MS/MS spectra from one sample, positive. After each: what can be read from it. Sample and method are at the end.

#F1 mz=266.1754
strong (>30%): 114.0551 [C5H8NO2+ (C10H16O lost)] 142.0501 [C6H8NO3+ (C9H16 lost)] 266.1752 [C15H24NO3+ (precursor)]
medium (5-30%): 81.0702 [C6H9+ (C9H15NO3 lost)] 84.0446 [C4H6NO+ (C11H18O2 lost)] 95.0859 [C7H11+ (C8H13NO3 lost)] 130.0500 [C5H8NO3+ (C10H16 lost)] 137.1327 [C10H17+ (C5H7NO3 lost)]
weak (<5%): 210.1116
Result: The ion is C15H24NO3+. Estimated probability 1.00. RT = 69 s

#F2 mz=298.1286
strong (>30%): 80.0497 [C5H6N+] 109.0649 [C7H9O+ (C7H11NO5 lost)] 126.0551 [C6H8NO2+ (C8H12O4 lost)] 147.0806 [C10H11O+ (C4H9NO5 lost)] 152.0708 [C8H10NO2+ (C6H10O4 lost)] 193.0860 [C11H13O3+ (C3H7NO3 lost)] 198.0762 [C9H12NO4+ (C5H8O2 lost)] 207.1018 [C12H15O3+ (C2H5NO3 lost)] 234.1126 [C13H16NO3+ (CH2O2 + H2O lost)] 252.1231 [C13H18NO4+ (CH2O2 lost)] 280.1183 [C14H18NO5+ (H2O lost)] 298.1288 [C14H20NO6+ (precursor)]
medium (5-30%): 139.0390 [C7H7O3+ (C7H13NO3 lost)] 150.0914 [C9H12NO+ (C5H8O5 lost)] 161.0963 [C11H13O+ (C3H7NO5 lost)] 170.0815 [C8H12NO3+ (C6H8O3 lost)] 189.0911 [C12H13O2+ (C2H7NO4 lost)] 262.1074 [C14H16NO4+ (2 H2O lost)]
Result: The ion is C14H20NO6+. Estimated probability 0.99. RT = 64 s

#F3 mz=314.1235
strong (>30%): 268.1184 [C13H18NO5+ (CH2O2 lost)] 296.1137 [C14H18NO6+ (H2O lost)] 314.1244 [C14H20NO7+ (precursor)]
medium (5-30%): 80.0497 [C5H6N+] 106.0653 [C7H8N+] 125.0599 [C7H9O2+ (C7H11NO5 lost)] 126.0551 [C6H8NO2+ (C8H12O5 lost)] 152.0708 [C8H10NO2+ (C6H10O5 lost)] 166.0865 [C9H12NO2+ (C5H8O5 lost)] 190.0864 [C11H12NO2+ (C3H8O5 lost)] 198.0763 [C9H12NO4+ (C5H8O3 lost)] 204.1021 [C12H14NO2+ (C2H6O5 lost)] 208.0970 [C11H14NO3+ (C3H6O4 lost)] 226.1078 [C11H16NO4+ (C3H4O3 lost)] 232.0968 [C13H14NO3+ (CH6O4 lost)] 250.1077 [C13H16NO4+ (CH2O2 + H2O lost)] 254.1027 [C12H16NO5+ (C2H4O2 lost)] 272.1132 [C12H18NO6+ (C2H2O lost)]
Result: Likely formula C14H19NO7 ([M+H]+, ion C14H20NO7+). Class: Carboxylic acids and derivatives. Estimated probability 0.97. RT = 58 s

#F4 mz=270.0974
strong (>30%): 126.0551 [C6H8NO2+ (C6H8O4 lost)] 160.0759 [C10H10NO+ (C2H6O5 lost)] 206.0816 [C11H12NO3+ (CH2O2 + H2O lost)] 224.0921 [C11H14NO4+ (CH2O2 lost)] 252.0868 [C12H14NO5+ (H2O lost)] 270.0975 [C12H16NO6+ (precursor)]
medium (5-30%): 80.0497 [C5H6N+ (C7H10O6 lost)] 94.0654 [C6H8N+ (C6H8O6 lost)] 108.0445 [C6H6NO+ (C6H10O5 lost)] 132.0810 [C9H10N+ (C3H6O6 lost)] 136.0395 [C7H6NO2+ (C5H10O4 lost)] 148.0757 [C9H10NO+ (C3H6O5 lost)] 151.0757 [C9H11O2+ (C3H5NO4 lost)] 178.0865 [C10H12NO2+ (C2H4O4 lost)] 179.0706 [C10H11O3+ (C2H5NO3 lost)] 188.0708 [C11H10NO2+ (CH6O4 lost)] 212.0922 [C10H14NO4+ (C2H2O2 lost)] 252.1232
Result: Likely formula C12H15NO6 ([M+H]+, ion C12H16NO6+). Class: Carboxylic acids and derivatives. Estimated probability 0.85. RT = 57 s.
Possible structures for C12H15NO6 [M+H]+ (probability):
  O=C(O)CC12OC3C=CCOC3C1CNC2C(=O)O 0.10
  CC1(C2CNC(C(=O)O)C2CC(=O)O)C=CC(=O)O1 (in silico) 0.03
  other 0.87

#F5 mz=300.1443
strong (>30%): 282.1339 [C14H20NO5+ (H2O lost)] 300.1444 [C14H22NO6+ (precursor)]
medium (5-30%): 80.0483 126.0551 [C6H8NO2+ (C8H14O4 lost)] 149.0963 [C10H13O+ (C4H9NO5 lost)] 151.0755 [C9H11O2+ (C5H11NO4 lost)] 160.0758 [C10H10NO+ (C4H12O5 lost)] 178.0864 [C10H12NO2+ (C4H10O4 lost)] 191.1068 [C12H15O2+ (C2H7NO4 lost)] 194.1178 [C11H16NO2+ (C3H6O4 lost)] 218.1179 [C13H16NO2+ (CH6O4 lost)] 222.1129 [C12H16NO3+ (C2H6O3 lost)] 224.0920 [C11H14NO4+ (C3H8O2 lost)] 236.1284 [C13H18NO3+ (CH2O2 + H2O lost)] 240.1237 [C12H18NO4+ (C2H4O2 lost)] 254.1394 [C13H20NO4+ (CH2O2 lost)] 264.1233 [C14H18NO4+ (2 H2O lost)]
weak (<5%): 105.0685
Result: The ion is C14H22NO6+. Estimated probability 1.00. RT = 71 s

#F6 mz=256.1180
strong (>30%): 238.1077 [C12H16NO4+ (H2O lost)] 256.1181 [C12H18NO5+ (precursor)]
medium (5-30%): 88.0396 [C3H6NO2+ (C9H12O3 lost)] 89.0598 [C4H9O2+ (C8H9NO3 lost)] 119.0855 [C9H11+ (C3H7NO5 lost)] 132.0808 [C9H10N+ (C3H8O5 lost)] 151.0755 [C9H11O2+ (C3H7NO3 lost)] 152.0708 [C8H10NO2+ (C4H8O3 lost)] 164.1069 [C10H14NO+ (C2H4O4 lost)] 165.0912 [C10H13O2+ (C2H5NO3 lost)] 168.1019 [C9H14NO2+ (C3H4O3 lost)] 178.0865 [C10H12NO2+ (C2H6O3 lost)] 192.1019 [C11H14NO2+ (CH2O2 + H2O lost)] 196.0967 [C10H14NO3+ (C2H4O2 lost)] 198.0760 [C9H12NO4+ (C3H6O lost)] 210.1125 [C11H16NO3+ (CH2O2 lost)] 212.0918 [C10H14NO4+ (C2H4O lost)] 232.9288
Result: Likely formula C12H17NO5 ([M+H]+, ion C12H18NO5+). Estimated probability 0.84. RT = 62 s.
Possible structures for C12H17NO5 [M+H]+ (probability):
  CC(=O)C=C(C)C1CNC(C(=O)O)C1CC(=O)O (in silico) 0.13
  other 0.87

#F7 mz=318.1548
strong (>30%): 126.0552 [C6H8NO2+ (C8H16O5 lost)] 282.1340 [C14H20NO5+ (2 H2O lost)] 300.1443 [C14H22NO6+ (H2O lost)]
medium (5-30%): 80.0498 [C5H6N+] 94.0651 [C6H8N+] 95.0491 [C6H7O+] 132.0809 [C9H10N+ (C5H14O7 lost)] 152.1069 [C9H14NO+ (C5H10O6 lost)] 178.0867 208.0970 [C11H14NO3+ (C3H10O4 lost)] 224.0921 [C11H14NO4+ (C3H10O3 lost)] 236.1280 [C13H18NO3+ (CH6O4 lost)] 254.1021 [C12H16NO5+ (C2H8O2 lost)] 254.1385 [C13H20NO4+ (CH2O2 + H2O lost)] 264.1236 [C14H18NO4+ (3 H2O lost)] 300.1099 314.3617 318.1552 [C14H24NO7+ (precursor)]
Result: Likely formula C14H23NO7 ([M+H]+, ion C14H24NO7+). Estimated probability 0.84. RT = 57 s

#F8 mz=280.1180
strong (>30%): 109.0650 [C7H9O+ (C7H9NO4 lost)] 147.0806 [C10H11O+ (C4H7NO4 lost)] 152.0709 [C8H10NO2+ (C6H8O3 lost)] 198.0761 [C9H12NO4+ (C5H6O lost)] 207.1018 [C12H15O3+ (C2H3NO2 lost)] 234.1128 [C13H16NO3+ (CH2O2 lost)] 280.1183 [C14H18NO5+ (precursor)]
medium (5-30%): 95.0493 [C6H7O+ (C8H11NO4 lost)] 119.0860 [C9H11+ (C5H7NO5 lost)] 139.0392 [C7H7O3+ (C7H11NO2 lost)] 161.0965 [C11H13O+ (C3H5NO4 lost)] 174.0918 [C11H12NO+ (C3H6O4 lost)] 188.1073 [C12H14NO+ (C2H4O4 lost)] 189.0912 [C12H13O2+ (C2H5NO3 lost)] 192.1016 [C11H14NO2+ (C3H4O3 lost)] 193.0863 [C11H13O3+ (C3H5NO2 lost)] 216.1015 [C13H14NO2+ (CH2O2 + H2O lost)] 217.0863 [C13H13O3+ (CH5NO2 lost)]
Result: The ion is C14H18NO5+. Estimated probability 0.98. Possibly an in-source product of F2. RT = 61 s

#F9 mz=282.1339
strong (>30%): 282.1340 [C14H20NO5+ (precursor)]
medium (5-30%): 80.0497 [C5H6N+] 93.0700 [C7H9+ (C7H11NO5 lost)] 107.0855 [C8H11+ (C6H9NO5 lost)] 119.0855 [C9H11+ (C5H9NO5 lost)] 126.0550 [C6H8NO2+ (C8H12O3 lost)] 132.0808 [C9H10N+ (C5H10O5 lost)] 142.0498 [C6H8NO3+ (C8H12O2 lost)] 149.0964 [C10H13O+ (C4H7NO4 lost)] 153.1276 [C10H17O+ (C4H3NO4 lost)] 178.0863 [C10H12NO2+ (C4H8O3 lost)] 191.1067 [C12H15O2+ (C2H5NO3 lost)] 194.1177 [C11H16NO2+ (C3H4O3 lost)] 218.1183 [C13H16NO2+ (CH2O2 + H2O lost)] 224.0922 [C11H14NO4+ (C3H6O lost)] 236.1283 [C13H18NO3+ (CH2O2 lost)] 264.1241 [C14H18NO4+ (H2O lost)] 265.1447
Result: The ion is C14H20NO5+. Estimated probability 1.00. Co-elutes with F5, which gives this ion as a fragment: possibly formed in the source. RT = 71 s

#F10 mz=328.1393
strong (>30%): 173.0966 [C12H13O+ (C3H9NO6 lost)] 264.1233 [C14H18NO4+ (CH2O2 + H2O lost)] 292.0819 310.1288 [C15H20NO6+ (H2O lost)] 328.1391 [C15H22NO7+ (precursor)]
medium (5-30%): 80.0498 [C5H6N+] 111.0806 [C7H11O+] 159.0804 [C11H11O+ (C4H11NO6 lost)] 200.1072 [C13H14NO+ (C2H8O6 lost)] 201.0910 [C13H13O2+ (C2H9NO5 lost)] 218.0814 [C12H12NO3+ (C3H10O4 lost)] 218.1178 [C13H16NO2+ (C2H6O5 lost)] 219.1019 [C13H15O3+ (C2H7NO4 lost)] 236.0558 237.1128 [C13H17O4+ (C2H5NO3 lost)] 246.1131 [C14H16NO3+ (CH6O4 lost)] 282.1338 [C14H20NO5+ (CH2O2 lost)] 292.1183 [C15H18NO5+ (2 H2O lost)]
Result: The ion is C15H22NO7+. Class: Carboxylic acids and derivatives. Estimated probability 1.00. RT = 74 s

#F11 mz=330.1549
strong (>30%): 270.1339 [C13H20NO5+ (C2H4O2 lost)] 284.1491 [C14H22NO5+ (CH2O2 lost)] 312.1441 [C15H22NO6+ (H2O lost)] 330.1549 [C15H24NO7+ (precursor)]
medium (5-30%): 80.0497 [C5H6N+] 140.0706 [C7H10NO2+ (C8H14O5 lost)] 148.0759 [C9H10NO+ (C6H14O6 lost)] 166.0865 [C9H12NO2+ (C6H12O5 lost)] 224.1284 [C12H18NO3+ (C3H6O4 lost)] 266.1389 [C14H20NO4+ (CH2O2 + H2O lost)]
weak (<5%): 208.0970 [C11H14NO3+ (C4H10O4 lost)] 210.1127 [C11H16NO3+ (C4H8O4 lost)] 226.1075 [C11H16NO4+ (C4H8O3 lost)] 238.1079 [C12H16NO4+ (C3H8O3 lost)] 248.1284 [C14H18NO3+ (CH6O4 lost)] 272.0764 [C11H14NO7+ (C4H10 lost)] 284.1138 [C13H18NO6+ (C2H6O lost)] 312.1092
Result: Likely formula C15H23NO7 ([M+H]+, ion C15H24NO7+). Class: Carboxylic acids and derivatives. Estimated probability 0.92. RT = 59 s

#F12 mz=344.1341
strong (>30%): 80.0497 [C5H6N+] 126.0551 [C6H8NO2+] 166.0864 [C9H12NO2+ (C6H10O6 lost)] 184.0970 [C9H14NO3+ (C6H8O5 lost)] 230.1025 [C10H16NO5+ (C5H6O3 lost)] 308.1131 [C15H18NO6+ (2 H2O lost)] 326.1237 [C15H20NO7+ (H2O lost)] 344.1344 [C15H22NO8+ (precursor)]
medium (5-30%): 82.0654 [C5H8N+] 137.0598 [C8H9O2+] 152.0708 [C8H10NO2+ (C7H12O6 lost)] 198.0760 [C9H12NO4+ (C6H10O4 lost)] 212.0919 [C10H14NO4+ (C5H8O4 lost)] 216.1027 [C13H14NO2+ (C2H8O6 lost)] 244.0971 [C14H14NO3+ (CH8O5 lost)] 262.1077 [C14H16NO4+ (CH6O4 lost)] 280.1182 [C14H18NO5+ (CH2O2 + H2O lost)] 298.1288 [C14H20NO6+ (CH2O2 lost)]
Result: The ion is C15H22NO8+. Class: Carboxylic acids and derivatives. Estimated probability 1.00. RT = 61 s

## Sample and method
Mass spectrometer: Q Exactive
Sample: material: dainic acid A; run type: standard; method: Q Exactive
Title: 220420 EcoHABMBARI0421 EnvMetabOrbi
